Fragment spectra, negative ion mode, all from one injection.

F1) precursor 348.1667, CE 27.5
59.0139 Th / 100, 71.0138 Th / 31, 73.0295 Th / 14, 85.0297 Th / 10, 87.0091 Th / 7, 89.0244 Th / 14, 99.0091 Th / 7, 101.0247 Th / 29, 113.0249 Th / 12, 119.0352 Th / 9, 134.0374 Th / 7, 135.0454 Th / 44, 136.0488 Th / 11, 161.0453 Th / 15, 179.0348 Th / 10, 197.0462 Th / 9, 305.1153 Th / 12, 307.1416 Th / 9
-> Composition C15H26NO8-; not identified further.
Peak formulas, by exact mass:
  59.0139 C2H3O2-
  71.0138 C3H3O2-
  73.0295 C3H5O2-
  85.0297 C4H5O2-
  87.0091 C3H3O3-
  89.0244 C3H5O3-
  99.0091 C4H3O3-
  101.0247 C4H5O3-
  113.0249 C5H5O3-
  119.0352 C4H7O4-
  135.0454 C8H7O2-
  161.0453 C6H9O5-
  179.0348 C9H7O4-

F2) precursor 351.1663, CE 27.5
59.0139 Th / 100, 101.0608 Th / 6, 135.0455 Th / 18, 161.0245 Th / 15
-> Composition C15H27O9-; not identified further.
Peak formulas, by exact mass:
  59.0139 C2H3O2-
  101.0608 C5H9O2-
  135.0455 C8H7O2-
  161.0245 C9H5O3-

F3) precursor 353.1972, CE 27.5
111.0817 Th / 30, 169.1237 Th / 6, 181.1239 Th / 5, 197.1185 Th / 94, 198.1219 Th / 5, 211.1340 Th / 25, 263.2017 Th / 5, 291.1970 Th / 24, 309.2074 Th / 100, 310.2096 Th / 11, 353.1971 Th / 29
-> C19H29O6-; most likely C19H30O6 as [M-H]-. No structure assigned.
Peak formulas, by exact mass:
  111.0817 C7H11O-
  169.1237 C10H17O2-
  181.1239 C11H17O2-
  197.1185 C11H17O3-
  211.1340 C12H19O3-
  263.2017 C17H27O2-
  291.1970 C18H27O3-
  309.2074 C18H29O4-
  353.1971 precursor

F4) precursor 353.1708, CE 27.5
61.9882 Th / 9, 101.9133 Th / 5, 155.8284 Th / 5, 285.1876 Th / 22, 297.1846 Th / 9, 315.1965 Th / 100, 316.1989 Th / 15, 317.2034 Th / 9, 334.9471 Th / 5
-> No confident match or formula.

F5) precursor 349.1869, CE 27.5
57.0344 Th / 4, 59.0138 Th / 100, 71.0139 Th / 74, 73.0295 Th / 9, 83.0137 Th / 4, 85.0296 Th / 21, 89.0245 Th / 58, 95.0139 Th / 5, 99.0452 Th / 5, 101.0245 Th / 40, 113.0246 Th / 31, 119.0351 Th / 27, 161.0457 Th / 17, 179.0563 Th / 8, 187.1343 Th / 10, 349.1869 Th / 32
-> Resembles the [M-H]- spectrum of 2-(6-hydroxy-2,6-dimethylocta-2,7-dienoxy)-6-(hydroxymethyl)oxane-3,4,5-triol (C=CC(C)(O)CCC=C(C)COC1OC(CO)C(O)C(O)C1O, m/z 331.1762); the precursor differs by +H2O. Ion formula C16H29O8-. Suggests water added: a hydrated form, or a less dehydrated ion of the same compound.
Peak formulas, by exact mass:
  57.0344 C3H5O-
  59.0138 C2H3O2-
  71.0139 C3H3O2-
  73.0295 C3H5O2-
  83.0137 C4H3O2-
  85.0296 C4H5O2-
  89.0245 C3H5O3-
  95.0139 C5H3O2-
  101.0245 C4H5O3-
  113.0246 C5H5O3-
  119.0351 C4H7O4-
  161.0457 C6H9O5-
  179.0563 C6H11O6-
  187.1343 C10H19O3-
  349.1869 precursor

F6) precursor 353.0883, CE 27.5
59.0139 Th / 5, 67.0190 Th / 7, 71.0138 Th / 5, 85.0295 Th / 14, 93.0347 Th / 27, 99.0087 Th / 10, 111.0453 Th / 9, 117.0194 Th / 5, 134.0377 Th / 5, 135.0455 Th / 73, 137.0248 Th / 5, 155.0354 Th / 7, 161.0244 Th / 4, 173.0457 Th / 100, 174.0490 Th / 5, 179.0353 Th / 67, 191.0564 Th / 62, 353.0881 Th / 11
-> Level 2: Cryptochlorogenic acid | C16H18O9 | [M-H]- | O=C(C=Cc1ccc(O)c(O)c1)OC1C(O)CC(O)(C(=O)O)CC1O.
Peak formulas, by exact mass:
  59.0139 C2H3O2- acetate or sugar cross-ring ion
  67.0190 C4H3O-
  71.0138 C3H3O2-
  85.0295 C4H5O2-
  93.0347 C6H5O-
  111.0453 C6H7O2-
  135.0455 C8H7O2- (*C=Cc1ccc(O)c(O)c1)
  137.0248 C7H5O3-
  155.0354 C7H7O4-
  161.0244 C9H5O3- (*C(=O)C=Cc1ccc(O)c(O)c1)
  173.0457 C7H9O5- (*C1C(O)CC(O)(C(=O)O)CC1O)
  179.0353 C9H7O4- caffeate
  191.0564 C7H11O6- quinate
  353.0881 precursor

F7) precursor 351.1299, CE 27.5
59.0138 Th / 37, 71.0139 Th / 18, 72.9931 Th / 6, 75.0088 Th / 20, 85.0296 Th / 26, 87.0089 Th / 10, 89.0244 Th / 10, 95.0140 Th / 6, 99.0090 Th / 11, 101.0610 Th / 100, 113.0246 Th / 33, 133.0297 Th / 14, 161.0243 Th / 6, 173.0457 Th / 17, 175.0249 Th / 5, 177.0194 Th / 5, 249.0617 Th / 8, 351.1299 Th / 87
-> C14H23O10-; most likely C14H24O10 as [M-H]-. No structure assigned.
Peak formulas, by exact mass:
  59.0138 C2H3O2-
  71.0139 C3H3O2-
  72.9931 C2HO3-
  75.0088 C2H3O3-
  85.0296 C4H5O2-
  87.0089 C3H3O3-
  89.0244 C3H5O3-
  95.0140 C5H3O2-
  99.0090 C4H3O3-
  101.0610 C5H9O2-
  113.0246 C5H5O3-
  133.0297 C8H5O2-
  161.0243 C9H5O3-
  173.0457 C7H9O5-
  175.0249 C6H7O6-
  177.0194 C9H5O4-
  249.0617 C9H13O8-
  351.1299 precursor

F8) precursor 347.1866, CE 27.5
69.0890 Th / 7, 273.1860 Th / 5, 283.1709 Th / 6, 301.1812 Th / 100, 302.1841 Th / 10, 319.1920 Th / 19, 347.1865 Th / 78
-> Composition C20H27O5-; not identified further.
Peak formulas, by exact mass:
  273.1860 C18H25O2-
  283.1709 C19H23O2-
  301.1812 C19H25O3-
  319.1920 C19H27O4-
  347.1865 precursor

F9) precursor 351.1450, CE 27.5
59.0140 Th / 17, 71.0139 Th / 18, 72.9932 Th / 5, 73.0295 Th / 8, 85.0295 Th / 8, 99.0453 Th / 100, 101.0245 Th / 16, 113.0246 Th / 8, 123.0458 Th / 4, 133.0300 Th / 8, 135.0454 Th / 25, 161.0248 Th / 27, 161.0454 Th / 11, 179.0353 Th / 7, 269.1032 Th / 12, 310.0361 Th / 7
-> C18H23O7-; most likely C18H24O7 as [M-H]-. No structure assigned.
Peak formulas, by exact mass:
  59.0140 C2H3O2-
  71.0139 C3H3O2-
  72.9932 C2HO3-
  73.0295 C3H5O2-
  85.0295 C4H5O2-
  99.0453 C5H7O2-
  101.0245 C4H5O3-
  113.0246 C5H5O3-
  123.0458 C7H7O2-
  133.0300 C8H5O2-
  135.0454 C8H7O2-
  161.0248 C9H5O3-
  161.0454 C6H9O5-
  179.0353 C9H7O4-
  269.1032 C13H17O6-

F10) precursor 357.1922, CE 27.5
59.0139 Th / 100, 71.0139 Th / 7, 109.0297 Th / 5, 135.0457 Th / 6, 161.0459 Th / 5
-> C18H29O7-; most likely C18H30O7 as [M-H]-. No structure assigned.
Peak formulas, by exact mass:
  59.0139 C2H3O2-
  71.0139 C3H3O2-
  109.0297 C6H5O2-
  135.0457 C8H7O2-
  161.0459 C6H9O5-

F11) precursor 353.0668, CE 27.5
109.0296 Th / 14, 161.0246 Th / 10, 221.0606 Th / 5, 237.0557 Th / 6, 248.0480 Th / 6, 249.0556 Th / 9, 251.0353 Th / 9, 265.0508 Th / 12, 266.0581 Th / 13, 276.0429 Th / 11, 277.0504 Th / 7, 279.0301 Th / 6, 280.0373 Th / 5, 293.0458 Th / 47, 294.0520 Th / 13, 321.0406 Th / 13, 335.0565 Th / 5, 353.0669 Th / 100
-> Composition C19H13O7-; not identified further.
Peak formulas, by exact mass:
  109.0296 C6H5O2-
  161.0246 C9H5O3-
  221.0606 C15H9O2-
  237.0557 C15H9O3-
  249.0556 C16H9O3-
  265.0508 C16H9O4-
  266.0581 C16H10O4-•
  277.0504 C17H9O4-
  293.0458 C17H9O5-
  335.0565 C19H11O6-
  353.0669 precursor

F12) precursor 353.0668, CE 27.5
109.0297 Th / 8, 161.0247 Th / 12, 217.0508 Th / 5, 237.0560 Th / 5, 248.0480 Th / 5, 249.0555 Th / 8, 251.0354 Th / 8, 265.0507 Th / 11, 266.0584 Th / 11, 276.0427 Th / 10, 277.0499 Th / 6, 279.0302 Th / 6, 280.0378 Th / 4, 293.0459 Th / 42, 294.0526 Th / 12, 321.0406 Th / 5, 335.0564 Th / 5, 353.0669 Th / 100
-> Composition C19H13O7-; not identified further.
Peak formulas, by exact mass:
  109.0297 C6H5O2-
  161.0247 C9H5O3-
  217.0508 C12H9O4-
  237.0560 C15H9O3-
  249.0555 C16H9O3-
  265.0507 C16H9O4-
  266.0584 C16H10O4-•
  293.0459 C17H9O5-
  335.0564 C19H11O6-
  353.0669 precursor

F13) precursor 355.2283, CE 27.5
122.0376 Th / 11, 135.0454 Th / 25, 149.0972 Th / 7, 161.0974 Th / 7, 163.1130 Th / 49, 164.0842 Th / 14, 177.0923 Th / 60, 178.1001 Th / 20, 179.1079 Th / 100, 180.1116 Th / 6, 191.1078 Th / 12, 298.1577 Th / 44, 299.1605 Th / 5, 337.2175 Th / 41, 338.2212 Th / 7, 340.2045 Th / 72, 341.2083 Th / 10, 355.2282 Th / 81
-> C23H31O3-; most likely C23H32O3 as [M-H]-. No structure assigned.
Peak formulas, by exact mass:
  122.0376 C7H6O2-•
  135.0454 C8H7O2-
  149.0972 C10H13O-
  161.0974 C11H13O-
  163.1130 C11H15O-
  164.0842 C10H12O2-•
  177.0923 C11H13O2-
  178.1001 C11H14O2-•
  179.1079 C11H15O2-
  191.1078 C12H15O2-
  298.1577 C19H22O3-•
  337.2175 C23H29O2-
  340.2045 C22H28O3-•
  355.2282 precursor

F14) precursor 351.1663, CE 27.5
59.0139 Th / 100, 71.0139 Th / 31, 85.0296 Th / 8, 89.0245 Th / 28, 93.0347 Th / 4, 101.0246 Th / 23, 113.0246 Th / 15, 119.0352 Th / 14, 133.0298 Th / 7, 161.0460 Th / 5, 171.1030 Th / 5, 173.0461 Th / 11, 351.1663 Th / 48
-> Composition C15H27O9-; not identified further.
Peak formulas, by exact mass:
  59.0139 C2H3O2-
  71.0139 C3H3O2-
  85.0296 C4H5O2-
  89.0245 C3H5O3-
  93.0347 C6H5O-
  101.0246 C4H5O3-
  113.0246 C5H5O3-
  119.0352 C4H7O4-
  133.0298 C8H5O2-
  161.0460 C6H9O5-
  171.1030 C9H15O3-
  173.0461 C7H9O5-
  351.1663 precursor

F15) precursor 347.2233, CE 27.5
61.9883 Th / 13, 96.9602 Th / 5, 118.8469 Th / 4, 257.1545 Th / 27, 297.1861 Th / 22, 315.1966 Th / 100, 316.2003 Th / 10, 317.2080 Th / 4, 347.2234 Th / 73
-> Composition C21H31O4-; not identified further.
Peak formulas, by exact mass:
  257.1545 C17H21O2-
  297.1861 C20H25O2-
  315.1966 C20H27O3-
  347.2234 precursor

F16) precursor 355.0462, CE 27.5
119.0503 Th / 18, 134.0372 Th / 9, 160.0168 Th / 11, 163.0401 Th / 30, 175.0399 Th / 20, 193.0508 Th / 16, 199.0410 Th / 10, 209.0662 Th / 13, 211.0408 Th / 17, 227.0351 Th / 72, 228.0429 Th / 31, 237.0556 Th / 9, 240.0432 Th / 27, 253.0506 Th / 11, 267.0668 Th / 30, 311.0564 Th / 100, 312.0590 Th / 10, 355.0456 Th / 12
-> C18H11O8-; most likely C18H12O8 as [M-H]-. No structure assigned.
Peak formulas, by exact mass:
  175.0399 C10H7O3-
  199.0410 C12H7O3-
  211.0408 C13H7O3-
  227.0351 C13H7O4-
  228.0429 C13H8O4-•
  237.0556 C15H9O3-
  240.0432 C14H8O4-•
  253.0506 C15H9O4-
  267.0668 C16H11O4-
  311.0564 C17H11O6-
  355.0456 precursor

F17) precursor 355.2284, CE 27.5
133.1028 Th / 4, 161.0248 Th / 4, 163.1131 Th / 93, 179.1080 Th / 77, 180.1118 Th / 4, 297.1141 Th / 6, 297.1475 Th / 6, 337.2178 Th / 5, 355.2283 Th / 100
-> C23H31O3-; most likely C23H32O3 as [M-H]-. No structure assigned.
Peak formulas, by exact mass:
  133.1028 C10H13-
  161.0248 C9H5O3-
  163.1131 C11H15O-
  179.1080 C11H15O2-
  337.2178 C23H29O2-
  355.2283 precursor
Ranked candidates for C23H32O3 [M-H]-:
  Cc1cc(Cc2cc(C)cc(C(C)(C)CO)c2O)c(O)c(C(C)(C)C)c1 (in silico) 0.07
  Cc1cc(Cc2cc(CO)cc(C(C)(C)C)c2O)c(O)c(C(C)(C)C)c1 (in silico) 0.06
  none of these 0.87

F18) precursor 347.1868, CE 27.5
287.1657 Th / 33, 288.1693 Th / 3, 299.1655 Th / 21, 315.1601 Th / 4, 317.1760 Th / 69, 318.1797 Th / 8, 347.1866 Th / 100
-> Composition C20H27O5-; not identified further.
Peak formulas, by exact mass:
  287.1657 C18H23O3-
  299.1655 C19H23O3-
  315.1601 C19H23O4-
  317.1760 C19H25O4-
  347.1866 precursor

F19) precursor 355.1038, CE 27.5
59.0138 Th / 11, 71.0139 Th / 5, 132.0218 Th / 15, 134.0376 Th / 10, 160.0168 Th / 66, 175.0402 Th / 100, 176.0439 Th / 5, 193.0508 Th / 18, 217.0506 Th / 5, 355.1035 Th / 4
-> C16H19O9-; most likely C16H20O9 as [M-H]-. No structure assigned.
Peak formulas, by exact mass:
  59.0138 C2H3O2-
  71.0139 C3H3O2-
  134.0376 C8H6O2-•
  175.0402 C10H7O3-
  193.0508 C10H9O4-
  217.0506 C12H9O4-
  355.1035 precursor
Ranked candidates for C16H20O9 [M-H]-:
  COc1cc(C=CC(=O)OC2C(O)OC(CO)C(O)C2O)ccc1O 0.47
  HY-N2723, COc1cc(C=CC(=O)OCC2OC(O)C(O)C(O)C2O)ccc1O 0.04
  Feruloyl Hexoside, COc1cc(C=CC(=O)OC2OC(CO)C(O)C(O)C2O)ccc1O 0.04
  none of these 0.45

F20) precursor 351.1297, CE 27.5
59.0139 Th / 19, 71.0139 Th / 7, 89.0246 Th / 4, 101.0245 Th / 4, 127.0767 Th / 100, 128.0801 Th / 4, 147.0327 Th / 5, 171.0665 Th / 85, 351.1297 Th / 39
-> Composition C14H23O10-; not identified further. Likely class: Fatty Acyls.
Peak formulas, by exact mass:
  59.0139 C2H3O2-
  71.0139 C3H3O2-
  89.0246 C3H5O3-
  101.0245 C4H5O3-
  127.0767 C7H11O2-
  171.0665 C8H11O4-
  351.1297 precursor

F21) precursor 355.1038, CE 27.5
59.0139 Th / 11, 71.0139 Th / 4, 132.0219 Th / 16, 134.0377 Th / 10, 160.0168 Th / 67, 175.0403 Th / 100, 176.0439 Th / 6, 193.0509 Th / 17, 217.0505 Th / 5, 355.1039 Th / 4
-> C16H19O9-; most likely C16H20O9 as [M-H]-. No structure assigned.
Peak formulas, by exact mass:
  59.0139 C2H3O2-
  71.0139 C3H3O2-
  134.0377 C8H6O2-•
  175.0403 C10H7O3-
  193.0509 C10H9O4-
  217.0505 C12H9O4-
  355.1039 precursor
Ranked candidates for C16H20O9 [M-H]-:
  COc1cc(C=CC(=O)OC2C(O)OC(CO)C(O)C2O)ccc1O 0.47
  HY-N2723, COc1cc(C=CC(=O)OCC2OC(O)C(O)C(O)C2O)ccc1O 0.04
  Feruloyl Hexoside, COc1cc(C=CC(=O)OC2OC(CO)C(O)C(O)C2O)ccc1O 0.04
  none of these 0.45

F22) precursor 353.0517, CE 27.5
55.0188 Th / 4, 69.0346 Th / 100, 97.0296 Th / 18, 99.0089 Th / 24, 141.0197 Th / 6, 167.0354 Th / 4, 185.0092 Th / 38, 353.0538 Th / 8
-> Ion formula probably C15H13O10-.
Peak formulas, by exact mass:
  55.0188 C3H3O-
  69.0346 C4H5O-
  97.0296 C5H5O2-
  99.0089 C4H3O3-
  141.0197 C6H5O4-
  167.0354 C8H7O4-
  185.0092 C7H5O6-
  353.0538 precursor

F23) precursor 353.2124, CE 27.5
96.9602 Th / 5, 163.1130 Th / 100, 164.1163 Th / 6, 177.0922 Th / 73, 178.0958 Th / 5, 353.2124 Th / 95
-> C23H29O3-; most likely C23H30O3 as [M-H]-. No structure assigned.
Peak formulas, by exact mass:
  163.1130 C11H15O-
  177.0922 C11H13O2-
  353.2124 precursor
Ranked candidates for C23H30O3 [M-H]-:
  Cc1cc(Cc2cc(C)cc(C(C)(C)C=O)c2O)c(O)c(C(C)(C)C)c1 (in silico) 0.10
  Cc1cc(C(C)(C)C)cc(Cc2cc(C(C)(C)C)cc(C=O)c2O)c1O 0.09
  Cc1cc(Cc2cc(C=O)cc(C(C)(C)C)c2O)c(O)c(C(C)(C)C)c1 (in silico) 0.04
  bis(3-tert-butyl-2-hydroxy-5-methylphenyl)methanone, Cc1cc(C(=O)c2cc(C)cc(C(C)(C)C)c2O)c(O)c(C(C)(C)C)c1 0.03
  none of these 0.74

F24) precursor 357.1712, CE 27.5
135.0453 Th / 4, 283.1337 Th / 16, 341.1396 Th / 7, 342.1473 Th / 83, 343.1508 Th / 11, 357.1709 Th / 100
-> Composition C21H25O5-; not identified further.
Peak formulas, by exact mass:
  135.0453 C8H7O2-
  283.1337 C18H19O3-
  341.1396 C20H21O5-
  342.1473 C20H22O5-•
  357.1709 precursor

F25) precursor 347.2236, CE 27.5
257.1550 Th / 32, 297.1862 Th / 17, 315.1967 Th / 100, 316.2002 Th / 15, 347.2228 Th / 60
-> C21H31O4-; most likely C21H32O4 as [M-H]-. No structure assigned.
Peak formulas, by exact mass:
  257.1550 C17H21O2-
  297.1862 C20H25O2-
  315.1967 C20H27O3-
  347.2228 precursor

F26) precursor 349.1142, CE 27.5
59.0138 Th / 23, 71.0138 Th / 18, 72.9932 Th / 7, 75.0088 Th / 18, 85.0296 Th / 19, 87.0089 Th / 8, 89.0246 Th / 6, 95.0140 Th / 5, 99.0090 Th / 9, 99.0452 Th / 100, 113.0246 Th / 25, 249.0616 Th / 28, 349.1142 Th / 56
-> Composition C14H21O10-; not identified further.
Peak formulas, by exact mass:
  59.0138 C2H3O2-
  71.0138 C3H3O2-
  72.9932 C2HO3-
  75.0088 C2H3O3-
  85.0296 C4H5O2-
  87.0089 C3H3O3-
  89.0246 C3H5O3-
  95.0140 C5H3O2-
  99.0090 C4H3O3-
  99.0452 C5H7O2-
  113.0246 C5H5O3-
  249.0616 C9H13O8-
  349.1142 precursor

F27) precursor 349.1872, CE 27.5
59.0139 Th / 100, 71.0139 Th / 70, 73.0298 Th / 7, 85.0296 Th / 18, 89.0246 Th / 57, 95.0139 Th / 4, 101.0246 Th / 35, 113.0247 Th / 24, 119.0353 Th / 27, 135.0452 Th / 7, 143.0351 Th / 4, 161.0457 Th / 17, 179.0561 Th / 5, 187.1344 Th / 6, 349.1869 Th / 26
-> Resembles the [M-H]- spectrum of 2-(6-hydroxy-2,6-dimethylocta-2,7-dienoxy)-6-(hydroxymethyl)oxane-3,4,5-triol (C=CC(C)(O)CCC=C(C)COC1OC(CO)C(O)C(O)C1O, m/z 331.1762); the precursor differs by +H2O. That gives C16H29O8-. Probably water added: a hydrated form, or a less dehydrated ion of the same compound; the site is not known.
Peak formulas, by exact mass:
  59.0139 C2H3O2-
  71.0139 C3H3O2-
  73.0298 C3H5O2-
  85.0296 C4H5O2-
  89.0246 C3H5O3-
  95.0139 C5H3O2-
  101.0246 C4H5O3-
  113.0247 C5H5O3-
  119.0353 C4H7O4-
  143.0351 C6H7O4-
  161.0457 C6H9O5-
  179.0561 C6H11O6-
  187.1344 C10H19O3-
  349.1869 precursor

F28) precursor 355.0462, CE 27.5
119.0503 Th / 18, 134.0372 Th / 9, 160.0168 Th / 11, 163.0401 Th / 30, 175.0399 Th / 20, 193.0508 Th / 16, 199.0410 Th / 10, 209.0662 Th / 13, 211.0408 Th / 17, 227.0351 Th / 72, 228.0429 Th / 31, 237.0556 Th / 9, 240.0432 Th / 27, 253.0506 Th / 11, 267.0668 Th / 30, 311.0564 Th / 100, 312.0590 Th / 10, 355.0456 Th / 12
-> C18H11O8-; most likely C18H12O8 as [M-H]-. No structure assigned.
Peak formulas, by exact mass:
  175.0399 C10H7O3-
  199.0410 C12H7O3-
  211.0408 C13H7O3-
  227.0351 C13H7O4-
  228.0429 C13H8O4-•
  237.0556 C15H9O3-
  240.0432 C14H8O4-•
  253.0506 C15H9O4-
  267.0668 C16H11O4-
  311.0564 C17H11O6-
  355.0456 precursor

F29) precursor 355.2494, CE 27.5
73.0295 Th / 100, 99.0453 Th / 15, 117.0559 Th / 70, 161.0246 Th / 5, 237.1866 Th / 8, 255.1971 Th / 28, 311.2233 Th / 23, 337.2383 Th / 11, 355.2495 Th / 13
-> C20H35O5-; most likely C20H36O5 as [M-H]-. No structure assigned.
Peak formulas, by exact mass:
  73.0295 C3H5O2-
  99.0453 C5H7O2-
  117.0559 C5H9O3-
  237.1866 C15H25O2-
  255.1971 C15H27O3-
  311.2233 C18H31O4-
  337.2383 C20H33O4-
  355.2495 precursor
